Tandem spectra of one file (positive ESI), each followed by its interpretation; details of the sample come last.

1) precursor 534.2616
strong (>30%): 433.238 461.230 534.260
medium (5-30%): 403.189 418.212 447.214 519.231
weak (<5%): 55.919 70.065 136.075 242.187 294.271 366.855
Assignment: Not annotated. Retention 529 s.

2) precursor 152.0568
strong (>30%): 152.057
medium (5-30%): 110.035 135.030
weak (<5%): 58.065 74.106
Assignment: Composition C5H6N5O+; not identified further. Retention 533 s.
Assigned peaks: 110.035 C4H4N3O+ loss of CH2N2; 135.030 C5H3N4O+ loss of NH3; 152.057 C5H6N5O+ precursor

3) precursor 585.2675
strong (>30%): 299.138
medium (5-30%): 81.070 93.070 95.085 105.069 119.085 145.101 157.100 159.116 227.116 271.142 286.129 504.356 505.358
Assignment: Unknown. Retention 535 s.

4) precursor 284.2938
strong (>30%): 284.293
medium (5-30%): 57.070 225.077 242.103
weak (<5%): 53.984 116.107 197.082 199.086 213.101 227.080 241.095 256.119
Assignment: Unknown. Retention 537 s.

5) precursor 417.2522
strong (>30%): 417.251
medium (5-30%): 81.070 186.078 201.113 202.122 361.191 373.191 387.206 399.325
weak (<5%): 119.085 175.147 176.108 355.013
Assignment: No annotation. Retention 540 s.

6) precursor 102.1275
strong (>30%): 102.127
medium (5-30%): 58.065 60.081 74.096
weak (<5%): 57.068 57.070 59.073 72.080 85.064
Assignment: Composition C6H16N+; not identified further. Likely class: Organonitrogen compounds. Retention 542 s.
Assigned peaks: 57.070 C4H9+ loss of C2H7N; 58.065 C3H8N+ loss of C3H8; 60.081 C3H10N+ loss of C3H6; 72.080 C4H10N+ loss of C2H6; 74.096 C4H12N+ loss of C2H4; 102.127 C6H16N+ precursor

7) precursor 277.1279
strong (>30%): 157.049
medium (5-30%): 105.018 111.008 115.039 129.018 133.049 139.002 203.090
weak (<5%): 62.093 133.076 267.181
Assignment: [M+H]+ of Triethyl citrate (C12H20O7); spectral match. CCOC(=O)CC(O)(CC(=O)OCC)C(=O)OCC. Compound class: Organic acids and derivatives > Carboxylic acids and derivatives. Retention 543 s.
Assigned peaks: 105.018 C3H5O4+; 111.008 C5H3O3+; 115.039 C5H7O3+; 129.018 C5H5O4+; 133.049 C5H9O4+; 157.049 C7H9O4+

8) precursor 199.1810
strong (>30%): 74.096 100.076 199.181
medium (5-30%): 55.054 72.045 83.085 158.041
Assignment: Ion C11H23N2O+, likely [M+H]+ of C11H22N2O; structure open. Likely class: Organic carbonic acids and derivatives. Retention 548 s.
Structure candidates for C11H22N2O [M+H]+, most likely first: 3-cyclohexyl-1,1-diethylurea, CCN(CC)C(=O)NC1CCCCC1 (0.20); none of these (0.80)
Assigned peaks: 55.054 C4H7+; 72.045 C3H6NO+; 74.096 C4H12N+; 83.085 C6H11+; 100.076 C5H10NO+ loss of C6H13N; 199.181 C11H23N2O+ precursor

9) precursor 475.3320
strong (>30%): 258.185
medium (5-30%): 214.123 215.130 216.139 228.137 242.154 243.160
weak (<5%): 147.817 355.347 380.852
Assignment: No annotation. Retention 550 s.

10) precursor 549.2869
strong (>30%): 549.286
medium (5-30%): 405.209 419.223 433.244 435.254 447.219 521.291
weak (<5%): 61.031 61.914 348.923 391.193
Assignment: Not annotated. Retention 554 s.

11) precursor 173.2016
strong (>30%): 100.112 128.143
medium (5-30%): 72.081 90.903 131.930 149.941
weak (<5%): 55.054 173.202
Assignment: Ion C10H25N2+, likely [M+H]+ of C10H24N2; structure open. Retention 556 s.
Assigned peaks: 72.081 C4H10N+; 100.112 C6H14N+ loss of C4H11N; 128.143 C8H18N+ loss of C2H7N; 173.202 C10H25N2+ precursor

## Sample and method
Organism: Mus musculus
Mass spectrometer: Q Exactive
This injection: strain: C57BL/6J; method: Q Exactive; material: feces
Dataset: Hyperglycemic Gut Antibiotic Resilience
Accession: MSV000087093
